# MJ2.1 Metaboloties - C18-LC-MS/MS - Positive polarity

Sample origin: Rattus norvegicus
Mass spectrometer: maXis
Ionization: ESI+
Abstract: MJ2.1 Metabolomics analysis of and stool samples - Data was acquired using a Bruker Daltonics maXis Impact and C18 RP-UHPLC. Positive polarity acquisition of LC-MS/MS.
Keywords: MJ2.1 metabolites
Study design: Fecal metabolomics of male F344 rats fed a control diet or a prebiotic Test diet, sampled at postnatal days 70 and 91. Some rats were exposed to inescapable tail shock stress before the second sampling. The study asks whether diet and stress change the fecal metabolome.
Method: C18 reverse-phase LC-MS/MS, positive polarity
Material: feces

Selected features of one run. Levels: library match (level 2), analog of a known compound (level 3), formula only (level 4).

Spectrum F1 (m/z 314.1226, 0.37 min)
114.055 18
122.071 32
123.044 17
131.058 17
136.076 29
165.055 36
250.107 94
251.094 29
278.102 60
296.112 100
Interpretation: Likely formula C14H19NO7 ([M+H]+, ion C14H20NO7+). (p = 0.97).
Peak formulas, by exact mass: 114.055 C5H8NO2+; 123.044 C7H7O2+ loss of C7H13NO5; 136.076 C8H10NO+ loss of C6H10O6; 165.055 C9H9O3+ loss of C5H11NO4; 250.107 C13H16NO4+ loss of CH2O2 + H2O; 278.102 C14H16NO5+ loss of 2 H2O; 296.112 C14H18NO6+ loss of H2O
Structure candidates for C14H19NO7 [M+H]+, most likely first: O=C(O)C(Cc1ccc(O)cc1)NCC1(O)OCC(O)C1O (in silico), p=0.13; O=C(O)C(Cc1ccc(O)cc1)NCC(=O)C(O)C(O)CO (in silico), p=0.06; other, p=0.81

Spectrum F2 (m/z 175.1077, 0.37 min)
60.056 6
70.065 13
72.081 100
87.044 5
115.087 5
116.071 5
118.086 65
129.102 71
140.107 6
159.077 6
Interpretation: [M+H]+, C7H14N2O3, CC(C)C(NC(=O)CN)C(=O)O, Gly-Val [level 2] Isomers are not excluded.
Peak formulas, by exact mass: 70.065 C4H8N+ loss of C3H7NO3; 72.081 C4H10N+ valine immonium; 87.044 C4H7O2+ loss of C3H8N2O; 115.087 C5H11N2O+ loss of C2H4O2; 116.071 C5H10NO2+ loss of C2H5NO; 118.086 C5H12NO2+ loss of C2H3NO; 129.102 C6H13N2O+ loss of CH2O2; 159.077 C6H11N2O3+ loss of CH4

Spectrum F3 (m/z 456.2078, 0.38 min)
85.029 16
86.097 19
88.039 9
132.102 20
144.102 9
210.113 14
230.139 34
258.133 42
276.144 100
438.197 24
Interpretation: Likely formula C18H33NO12 ([M+H]+, ion C18H34NO12+). (p = 0.98).
Peak formulas, by exact mass: 85.029 C4H5O2+; 86.097 C5H12N+; 88.039 C3H6NO2+; 132.102 C6H14NO2+; 144.102 C7H14NO2+; 210.113 C11H16NO3+; 230.139 C11H20NO4+; 258.133 C12H20NO5+ loss of C6H14O7; 276.144 C12H22NO6+ loss of C6H12O6; 438.197 C18H32NO11+ loss of H2O
Structure candidates for C18H33NO12 [M+H]+, most likely first: CC(C)CC(NCC1(O)OCC(O)C(OC2OC(CO)C(O)C(O)C2O)C1O)C(=O)O, p=0.23; CC(C)CC(NCC1(O)OC(CO)C(OC2OC(CO)C(O)C(O)C2O)C1O)C(=O)O, p=0.13; other, p=0.64

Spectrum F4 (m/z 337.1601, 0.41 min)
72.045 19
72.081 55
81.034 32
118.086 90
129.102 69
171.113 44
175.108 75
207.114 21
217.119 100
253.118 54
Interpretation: Likely formula C13H24N2O8 ([M+H]+, ion C13H25N2O8+). (p = 0.98).
Peak formulas, by exact mass: 72.045 C3H6NO+; 72.081 C4H10N+; 81.034 C5H5O+; 118.086 C5H12NO2+; 129.102 C6H13N2O+; 171.113 C8H15N2O2+ loss of C5H10O6; 175.108 C7H15N2O3+ loss of C6H10O5; 207.114 C11H15N2O2+ loss of C2H10O6; 217.119 C9H17N2O4+ loss of C4H8O4; 253.118 C12H17N2O4+ loss of CH8O4
Structure candidates for C13H24N2O8 [M+H]+, most likely first: CC(C)C(NC(=O)CNC1OC(CO)C(O)C(O)C1O)C(=O)O (in silico), p=0.08; CC(C)C(NC(=O)CNC(C=O)C(O)C(O)C(O)CO)C(=O)O (in silico), p=0.03; CC(C)C(NC(=O)CNC1C(O)OC(CO)C(O)C1O)C(=O)O (in silico), p=0.03; other, p=0.86

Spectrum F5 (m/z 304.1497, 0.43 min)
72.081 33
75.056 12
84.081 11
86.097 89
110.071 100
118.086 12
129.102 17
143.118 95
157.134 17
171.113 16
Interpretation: Likely formula C12H21N3O6 ([M+H]+, ion C12H22N3O6+). (p = 0.89).
Peak formulas, by exact mass: 72.081 C4H10N+; 75.056 C2H7N2O+; 84.081 C5H10N+; 86.097 C5H12N+; 110.071 C5H8N3+ loss of C7H14O6; 118.086 C5H12NO2+ loss of C7H10N2O4; 129.102 C6H13N2O+ loss of C6H9NO5; 143.118 C7H15N2O+ loss of C5H7NO5; 157.134 C8H17N2O+ loss of C4H5NO5; 171.113 C8H15N2O2+ loss of C4H7NO4

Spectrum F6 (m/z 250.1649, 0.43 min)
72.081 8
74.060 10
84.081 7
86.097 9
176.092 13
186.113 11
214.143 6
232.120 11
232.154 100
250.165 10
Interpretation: Likely formula C11H23NO5 ([M+H]+, ion C11H24NO5+). (p = 0.96).
Peak formulas, by exact mass: 72.081 C4H10N+ loss of C7H14O5; 74.060 C3H8NO+ loss of C8H16O4; 84.081 C5H10N+ loss of C6H14O5; 86.097 C5H12N+ loss of C6H12O5; 176.092 C7H14NO4+ loss of C4H10O; 186.113 C9H16NO3+ loss of C2H8O2; 214.143 C11H20NO3+ loss of 2 H2O; 232.154 C11H22NO4+ loss of H2O; 250.165 C11H24NO5+ precursor
Structure candidates for C11H23NO5 [M+H]+, most likely first: 3-[butyl(methyl)amino]-6-(hydroxymethyl)oxane-2,4,5-triol, CCCCN(C)C1C(O)OC(CO)C(O)C1O, p=0.24; 3,4,5,6-tetrahydroxy-2-(pentylamino)hexanal, CCCCCNC(C=O)C(O)C(O)C(O)CO, p=0.11; CCC(C)N(C)C1C(O)OC(CO)C(O)C1O, p=0.04; other, p=0.61

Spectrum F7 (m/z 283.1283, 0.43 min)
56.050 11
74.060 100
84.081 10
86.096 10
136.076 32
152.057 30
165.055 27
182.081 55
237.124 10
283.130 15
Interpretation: Composition C13H19N2O5+; not identified further. (p = 1.00).
Peak formulas, by exact mass: 56.050 C3H6N+; 74.060 C3H8NO+; 84.081 C5H10N+ loss of C8H9NO5; 86.096 C5H12N+ loss of C8H7NO5; 136.076 C8H10NO+ loss of C5H9NO4; 165.055 C9H9O3+ loss of C4H10N2O2; 182.081 C9H12NO3+ loss of C4H7NO2; 237.124 C12H17N2O3+ loss of CH2O2; 283.130 C13H19N2O5+ precursor

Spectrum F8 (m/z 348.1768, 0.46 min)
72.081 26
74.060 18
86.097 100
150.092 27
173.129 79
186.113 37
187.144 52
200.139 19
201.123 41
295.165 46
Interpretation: Likely formula C14H25N3O7 ([M+H]+, ion C14H26N3O7+). (p = 0.98).
Peak formulas, by exact mass: 72.081 C4H10N+; 74.060 C3H8NO+; 86.097 C5H12N+; 150.092 C9H12NO+ loss of C5H14N2O6; 173.129 C8H17N2O2+ loss of C6H9NO5; 186.113 C9H16NO3+ loss of C5H10N2O4; 187.144 C9H19N2O2+ loss of C5H7NO5; 200.139 C9H18N3O2+ loss of C5H8O5; 201.123 C9H17N2O3+ loss of C5H9NO4

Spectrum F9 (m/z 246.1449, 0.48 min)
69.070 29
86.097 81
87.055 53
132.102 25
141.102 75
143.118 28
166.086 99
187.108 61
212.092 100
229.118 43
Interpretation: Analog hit: aspartylleucine | CC(C)CC(NC(=O)C(N)CC(=O)O)C(=O)O | [M+H]+ | delta -0.9840 | +HN -O. So [M+H]+ of C10H19N3O4. The scaffold is a hypothesis.
Peak formulas, by exact mass: 69.070 C5H9+ loss of C5H11N3O4; 86.097 C5H12N+ loss of C5H8N2O4; 87.055 C3H7N2O+ loss of C7H13NO3; 132.102 C6H14NO2+ loss of C4H6N2O2; 141.102 C7H13N2O+ loss of C3H7NO3; 143.118 C7H15N2O+ loss of C3H5NO3; 166.086 C9H12NO2+ loss of CH8N2O2; 187.108 C8H15N2O3+ loss of C2H5NO; 229.118 C10H17N2O4+ loss of NH3

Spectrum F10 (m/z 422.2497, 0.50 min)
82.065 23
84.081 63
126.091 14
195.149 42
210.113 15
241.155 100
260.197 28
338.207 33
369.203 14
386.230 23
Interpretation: Likely formula C18H35N3O8 ([M+H]+, ion C18H36N3O8+). (p = 0.79).
Peak formulas, by exact mass: 82.065 C5H8N+; 84.081 C5H10N+; 126.091 C7H12NO+; 195.149 C11H19N2O+; 210.113 C11H16NO3+; 241.155 C12H21N2O3+ loss of C6H15NO5; 260.197 C12H26N3O3+ loss of C6H10O5; 338.207 C17H28N3O4+ loss of CH8O4; 369.203 C18H29N2O6+ loss of 2 H2O + NH3; 386.230 C18H32N3O6+ loss of 2 H2O

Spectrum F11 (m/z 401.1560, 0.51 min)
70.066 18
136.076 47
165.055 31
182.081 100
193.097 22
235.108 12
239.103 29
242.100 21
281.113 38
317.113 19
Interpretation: Likely formula C17H24N2O9 ([M+H]+, ion C17H25N2O9+). (p = 0.94).
Peak formulas, by exact mass: 70.066 C4H8N+; 136.076 C8H10NO+; 165.055 C9H9O3+; 182.081 C9H12NO3+; 193.097 C10H13N2O2+; 235.108 C12H15N2O3+ loss of C5H10O6; 239.103 C11H15N2O4+ loss of C6H10O5; 281.113 C13H17N2O5+ loss of C4H8O4; 317.113 C16H17N2O5+ loss of CH8O4
Structure candidates for C17H24N2O9 [M+H]+, most likely first: O=C(CNC1OC(CO)C(O)C(O)C1O)NC(Cc1ccc(O)cc1)C(=O)O (in silico), p=0.13; NCC(=O)NC(Cc1ccc(OC2OC(CO)C(O)C(O)C2O)cc1)C(=O)O (in silico), p=0.03; other, p=0.84

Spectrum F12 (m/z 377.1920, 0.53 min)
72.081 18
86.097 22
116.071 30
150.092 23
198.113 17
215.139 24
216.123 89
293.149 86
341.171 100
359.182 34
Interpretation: Likely formula C16H28N2O8 ([M+H]+, ion C16H29N2O8+). (p = 0.90).
Peak formulas, by exact mass: 72.081 C4H10N+; 86.097 C5H12N+; 116.071 C5H10NO2+; 150.092 C9H12NO+; 198.113 C10H16NO3+ loss of C6H13NO5; 215.139 C10H19N2O3+ loss of C6H10O5; 216.123 C10H18NO4+ loss of C6H11NO4; 293.149 C15H21N2O4+ loss of CH8O4; 341.171 C16H25N2O6+ loss of 2 H2O; 359.182 C16H27N2O7+ loss of H2O
Structure candidates for C16H28N2O8 [M+H]+, most likely first: CC(C)C(NCC(=O)C(O)C(O)C(O)CO)C(=O)N1CCCC1C(=O)O (in silico), p=0.09; CC(C)C(NCC1(O)OC(CO)C(O)C1O)C(=O)N1CCCC1C(=O)O (in silico), p=0.05; other, p=0.86

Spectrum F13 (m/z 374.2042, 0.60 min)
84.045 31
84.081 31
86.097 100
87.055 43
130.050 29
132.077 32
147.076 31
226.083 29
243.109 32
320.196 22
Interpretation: Likely formula C15H27N5O6 ([M+H]+, ion C15H28N5O6+). (p = 0.96).
Peak formulas, by exact mass: 84.045 C4H6NO+; 84.081 C5H10N+; 86.097 C5H12N+; 87.055 C3H7N2O+; 130.050 C5H8NO3+; 132.077 C4H10N3O2+; 147.076 C5H11N2O3+; 226.083 C9H12N3O4+ loss of C6H16N2O2; 243.109 C9H15N4O4+ loss of C6H13NO2
Structure candidates for C15H27N5O6 [M+H]+, most likely first: Asn-Gln-Ile, CCC(C)C(NC(=O)C(CCC(N)=O)NC(=O)C(N)CC(N)=O)C(=O)O, p=0.09; Asn-Gln-Leu, CC(C)CC(NC(=O)C(CCC(N)=O)NC(=O)C(N)CC(N)=O)C(=O)O, p=0.07; other, p=0.84

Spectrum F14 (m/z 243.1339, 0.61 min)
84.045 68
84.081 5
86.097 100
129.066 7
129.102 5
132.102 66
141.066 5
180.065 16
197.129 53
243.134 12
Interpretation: Composition C11H19N2O4+; not identified further. (p = 1.00).
Peak formulas, by exact mass: 84.045 C4H6NO+ loss of C7H13NO3; 84.081 C5H10N+ loss of C6H9NO4; 86.097 C5H12N+ loss of C6H7NO4; 129.066 C5H9N2O2+ loss of C6H10O2; 129.102 C6H13N2O+ loss of C5H6O3; 132.102 C6H14NO2+ loss of C5H5NO2; 141.066 C6H9N2O2+ loss of C5H10O2; 180.065 C9H10NO3+ loss of C2H9NO; 197.129 C10H17N2O2+ loss of CH2O2; 243.134 C11H19N2O4+ precursor

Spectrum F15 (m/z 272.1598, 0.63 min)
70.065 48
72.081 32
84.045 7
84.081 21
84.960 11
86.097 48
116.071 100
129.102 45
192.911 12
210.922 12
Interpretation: Likely formula C12H21N3O4 ([M+H]+, ion C12H22N3O4+). (p = 0.96).
Peak formulas, by exact mass: 70.065 C4H8N+; 72.081 C4H10N+; 84.045 C4H6NO+ loss of C8H16N2O3; 84.081 C5H10N+ loss of C7H12N2O4; 86.097 C5H12N+ loss of C7H10N2O4; 116.071 C5H10NO2+ loss of C7H12N2O2; 129.102 C6H13N2O+ loss of C6H9NO3
Structure candidates for C12H21N3O4 [M+H]+, most likely first: Val-Gly-Pro, CC(C)C(N)C(=O)NCC(=O)N1CCCC1C(=O)O, p=0.08; Gly-Val-Pro, CC(C)C(NC(=O)CN)C(=O)N1CCCC1C(=O)O, p=0.08; other, p=0.84

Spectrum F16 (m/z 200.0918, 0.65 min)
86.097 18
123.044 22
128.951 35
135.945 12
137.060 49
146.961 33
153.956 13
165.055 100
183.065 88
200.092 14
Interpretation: Composition C9H14NO4+; not identified further. (p = 1.00).
Peak formulas, by exact mass: 123.044 C7H7O2+ loss of C2H7NO2; 137.060 C8H9O2+ loss of CH5NO2; 165.055 C9H9O3+ loss of H2O + NH3; 183.065 C9H11O4+ loss of NH3; 200.092 C9H14NO4+ precursor

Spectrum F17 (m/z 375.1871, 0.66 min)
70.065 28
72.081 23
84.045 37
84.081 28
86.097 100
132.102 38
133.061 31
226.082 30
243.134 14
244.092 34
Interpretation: Likely formula C15H26N4O7 ([M+H]+, ion C15H27N4O7+). (p = 0.90).
Peak formulas, by exact mass: 70.065 C4H8N+; 72.081 C4H10N+; 84.045 C4H6NO+; 84.081 C5H10N+; 86.097 C5H12N+; 132.102 C6H14NO2+; 133.061 C4H9N2O3+; 226.082 C9H12N3O4+ loss of C6H15NO3; 243.134 C11H19N2O4+ loss of C4H8N2O3; 244.092 C9H14N3O5+ loss of C6H13NO2

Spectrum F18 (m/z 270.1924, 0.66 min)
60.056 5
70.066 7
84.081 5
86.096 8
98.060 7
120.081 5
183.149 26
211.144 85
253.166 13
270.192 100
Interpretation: Likely formula C12H23N5O2 ([M+H]+, ion C12H24N5O2+). Likely class: Carboxylic acids and derivatives. (p = 0.96).
Peak formulas, by exact mass: 70.066 C4H8N+; 84.081 C5H10N+ loss of C7H14N4O2; 86.096 C5H12N+ loss of C7H12N4O2; 98.060 C5H8NO+ loss of C7H16N4O; 120.081 C8H10N+ loss of C4H14N4O2; 183.149 C10H19N2O+ loss of C2H5N3O; 211.144 C11H19N2O2+ loss of CH5N3; 253.166 C12H21N4O2+ loss of NH3; 270.192 C12H24N5O2+ precursor
Structure candidates for C12H23N5O2 [M+H]+, most likely first: cyclo(L-Leu-Arg), CC(C)CC1NC(=O)C(CCCNC(=N)N)NC1=O, p=0.44; CCC(C)C1NC(=O)C(CCCNC(=N)N)NC1=O (in silico), p=0.07; other, p=0.49

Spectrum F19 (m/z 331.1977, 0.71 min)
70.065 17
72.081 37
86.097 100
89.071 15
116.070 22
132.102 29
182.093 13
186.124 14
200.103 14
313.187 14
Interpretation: Likely formula C14H26N4O5 ([M+H]+, ion C14H27N4O5+). (p = 0.98).
Peak formulas, by exact mass: 70.065 C4H8N+; 72.081 C4H10N+; 86.097 C5H12N+; 89.071 C3H9N2O+; 116.070 C5H10NO2+; 132.102 C6H14NO2+ loss of C8H13N3O3; 182.093 C8H12N3O2+ loss of C6H15NO3; 186.124 C8H16N3O2+ loss of C6H11NO3; 200.103 C8H14N3O3+ loss of C6H13NO2; 313.187 C14H25N4O4+ loss of H2O

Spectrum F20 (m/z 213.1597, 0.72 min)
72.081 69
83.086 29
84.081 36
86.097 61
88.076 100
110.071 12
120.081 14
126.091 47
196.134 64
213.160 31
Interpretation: Composition C11H21N2O2+; not identified further. (p = 1.00).
Peak formulas, by exact mass: 72.081 C4H10N+ loss of C7H11NO2; 83.086 C6H11+ loss of C5H10N2O2; 84.081 C5H10N+ loss of C6H11NO2; 86.097 C5H12N+ loss of C6H9NO2; 88.076 C4H10NO+ loss of C7H11NO; 120.081 C8H10N+ loss of C3H11NO2; 126.091 C7H12NO+ loss of C4H9NO; 196.134 C11H18NO2+ loss of NH3; 213.160 C11H21N2O2+ precursor
